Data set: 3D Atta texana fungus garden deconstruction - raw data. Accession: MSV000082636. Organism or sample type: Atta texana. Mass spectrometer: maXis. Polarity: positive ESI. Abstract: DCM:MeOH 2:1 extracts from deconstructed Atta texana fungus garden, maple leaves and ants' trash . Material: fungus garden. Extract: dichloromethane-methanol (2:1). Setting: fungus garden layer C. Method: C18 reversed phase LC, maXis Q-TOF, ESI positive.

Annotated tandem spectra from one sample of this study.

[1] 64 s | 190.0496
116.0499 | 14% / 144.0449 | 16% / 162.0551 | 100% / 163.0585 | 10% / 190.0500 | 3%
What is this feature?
The ion is C10H8NO3+. Class: Quinolines and derivatives. Confidence 1.00.
Peak formulas, by exact mass: 116.0499: C8H6N+ (C2H2O3 lost); 144.0449: C9H6NO+ (CH2O2 lost); 162.0551: C9H8NO2+ (CO lost); 190.0500: C10H8NO3+ (precursor)

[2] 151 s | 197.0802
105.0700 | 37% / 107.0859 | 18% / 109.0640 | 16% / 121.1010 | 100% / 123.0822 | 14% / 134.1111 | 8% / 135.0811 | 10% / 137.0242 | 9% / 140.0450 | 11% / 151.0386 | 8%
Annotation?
The ion is C10H13O4+. Confidence 0.99.
Structure candidates for C10H12O4 [M+H]+, most likely first: Cantharidin, CC12C(=O)OC(=O)C1(C)C1CCC2O1 0.25; 1,4-dimethyl-5,10-dioxatricyclo[5.3.0.04,8]decane-6,9-dione, CC12CCC3(C)OC(=O)C1C3C(=O)O2 0.05; other 0.70
Peak formulas, by exact mass: 105.0700: C8H9+ (C2H4O4 lost); 107.0859: C8H11+ (C2H2O4 lost); 109.0640: C7H9O+ (C3H4O3 lost); 135.0811: C9H11O+ (CH2O3 lost); 137.0242: C7H5O3+ (C3H8O lost); 151.0386: C8H7O3+ (C2H6O lost)

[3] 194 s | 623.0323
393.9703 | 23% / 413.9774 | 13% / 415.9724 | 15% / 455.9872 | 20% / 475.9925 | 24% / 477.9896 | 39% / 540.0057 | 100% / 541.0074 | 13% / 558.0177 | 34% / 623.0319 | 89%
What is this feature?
Not annotated.

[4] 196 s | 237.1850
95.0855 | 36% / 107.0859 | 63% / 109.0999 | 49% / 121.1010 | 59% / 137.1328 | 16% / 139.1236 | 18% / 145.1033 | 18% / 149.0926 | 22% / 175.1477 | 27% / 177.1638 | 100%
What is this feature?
Ion C15H25O2+, likely [M+H]+ of C15H24O2; structure open. Confidence 0.91.
Peak formulas, by exact mass: 95.0855: C7H11+; 107.0859: C8H11+; 121.1010: C9H13+; 137.1328: C10H17+; 175.1477: C13H19+ (C2H6O2 lost); 177.1638: C13H21+ (C2H4O2 lost)

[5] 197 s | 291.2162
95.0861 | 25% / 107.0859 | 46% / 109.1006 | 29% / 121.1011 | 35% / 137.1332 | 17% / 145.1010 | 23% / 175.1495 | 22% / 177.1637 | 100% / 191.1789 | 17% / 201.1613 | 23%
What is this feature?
Ion C15H31O5+, likely [M+H]+ of C15H30O5; structure open. Confidence 0.95.
Peak formulas, by exact mass: 95.0861: C7H11+; 107.0859: C8H11+; 109.1006: C8H13+; 121.1011: C9H13+; 137.1332: C10H17+; 145.1010: C11H13+; 177.1637: C13H21+; 191.1789: C14H23+

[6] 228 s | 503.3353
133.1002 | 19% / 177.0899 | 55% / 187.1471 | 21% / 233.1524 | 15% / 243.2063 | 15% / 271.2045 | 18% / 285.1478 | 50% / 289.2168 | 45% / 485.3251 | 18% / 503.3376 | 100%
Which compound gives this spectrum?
The ion is C30H47O6+. Confidence 0.96.
Peak formulas, by exact mass: 133.1002: C10H13+; 177.0899: C11H13O2+; 187.1471: C14H19+; 233.1524: C15H21O2+; 271.2045: C19H27O+; 285.1478: C18H21O3+; 289.2168: C19H29O2+; 485.3251: C30H45O5+ (H2O lost); 503.3376: C30H47O6+ (precursor)

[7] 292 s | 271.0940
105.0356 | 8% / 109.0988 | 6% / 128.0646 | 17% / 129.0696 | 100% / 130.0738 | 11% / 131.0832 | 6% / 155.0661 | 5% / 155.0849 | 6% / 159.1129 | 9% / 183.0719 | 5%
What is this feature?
The ion is C14H16NaO4+. Confidence 0.93.
Peak formulas, by exact mass: 129.0696: C10H9+; 155.0849: C12H11+

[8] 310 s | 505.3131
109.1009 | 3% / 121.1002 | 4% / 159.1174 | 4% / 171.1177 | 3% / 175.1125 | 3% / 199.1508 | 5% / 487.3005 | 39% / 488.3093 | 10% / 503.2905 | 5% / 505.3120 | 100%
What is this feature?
The ion is C27H46NaO7+. Confidence 0.93.
Peak formulas, by exact mass: 109.1009: C8H13+; 121.1002: C9H13+; 159.1174: C12H15+; 171.1177: C13H15+; 175.1125: C12H15O+; 487.3005: C27H44NaO6+ (H2O lost); 488.3093: C27H45NaO6+•; 505.3120: C27H46NaO7+ (precursor)

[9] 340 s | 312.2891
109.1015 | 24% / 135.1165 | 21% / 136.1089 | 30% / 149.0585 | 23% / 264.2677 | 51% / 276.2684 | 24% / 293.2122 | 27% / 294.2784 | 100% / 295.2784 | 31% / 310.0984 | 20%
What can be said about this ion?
The ion is C19H38NO2+. Confidence 0.99.
Peak formulas, by exact mass: 109.1015: C8H13+; 135.1165: C10H15+; 264.2677: C18H34N+ (CH4O2 lost); 276.2684: C19H34N+ (2 H2O lost); 294.2784: C19H36NO+ (H2O lost)

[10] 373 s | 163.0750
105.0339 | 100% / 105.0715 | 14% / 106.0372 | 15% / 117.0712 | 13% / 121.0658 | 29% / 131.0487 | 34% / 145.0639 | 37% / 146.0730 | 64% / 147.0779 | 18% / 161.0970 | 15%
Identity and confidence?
The ion is C10H11O2+. Confidence 1.00.
Peak formulas, by exact mass: 105.0339: C7H5O+ (C3H6O lost); 131.0487: C9H7O+ (CH4O lost); 145.0639: C10H9O+ (H2O lost); 146.0730: C10H10O+•

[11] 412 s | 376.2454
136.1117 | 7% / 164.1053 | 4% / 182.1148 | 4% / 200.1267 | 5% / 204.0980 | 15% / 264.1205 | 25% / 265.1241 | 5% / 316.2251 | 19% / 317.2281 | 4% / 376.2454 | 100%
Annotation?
The ion is C20H35NNaO4+. Another ion of the same compound would help confirm this. Confidence 0.97.
Peak formulas, by exact mass: 136.1117: C9H14N+; 164.1053: C8H15NNaO+; 182.1148: C8H17NNaO2+; 264.1205: C12H19NNaO4+; 316.2251: C18H31NNaO2+ (C2H4O2 lost); 376.2454: C20H35NNaO4+ (precursor)

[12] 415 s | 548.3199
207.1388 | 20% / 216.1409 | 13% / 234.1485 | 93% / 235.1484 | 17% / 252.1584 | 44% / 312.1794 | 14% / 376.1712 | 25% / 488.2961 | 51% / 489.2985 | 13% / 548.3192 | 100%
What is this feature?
Ion C28H47NNaO8+, likely [M+Na]+ of C28H47NO8; structure open. Class: Carboxylic acids and derivatives. Confidence 0.95.
Peak formulas, by exact mass: 207.1388: C13H19O2+; 234.1485: C14H20NO2+; 235.1484: C18H19+; 252.1584: C14H22NO3+; 376.1712: C18H27NNaO6+; 488.2961: C26H43NNaO6+ (C2H4O2 lost); 548.3192: C28H47NNaO8+ (precursor)

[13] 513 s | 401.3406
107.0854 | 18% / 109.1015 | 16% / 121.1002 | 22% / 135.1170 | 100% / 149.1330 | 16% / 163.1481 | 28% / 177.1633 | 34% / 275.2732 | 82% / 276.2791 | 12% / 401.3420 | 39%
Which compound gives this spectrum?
The ion is C27H45O2+. Confidence 0.99.
Peak formulas, by exact mass: 107.0854: C8H11+; 109.1015: C8H13+; 121.1002: C9H13+; 135.1170: C10H15+; 149.1330: C11H17+; 163.1481: C12H19+; 177.1633: C13H21+; 275.2732: C20H35+; 401.3420: C27H45O2+ (precursor)

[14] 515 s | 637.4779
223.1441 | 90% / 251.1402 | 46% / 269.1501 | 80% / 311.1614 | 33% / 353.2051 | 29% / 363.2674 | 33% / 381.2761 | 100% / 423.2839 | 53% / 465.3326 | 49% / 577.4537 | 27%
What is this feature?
Ion formula probably C39H66NaO5+.
Peak formulas, by exact mass: 251.1402: C16H20NaO+; 269.1501: C16H22NaO2+; 311.1614: C18H24NaO3+; 363.2674: C24H36NaO+; 381.2761: C24H38NaO2+; 465.3326: C29H46NaO3+
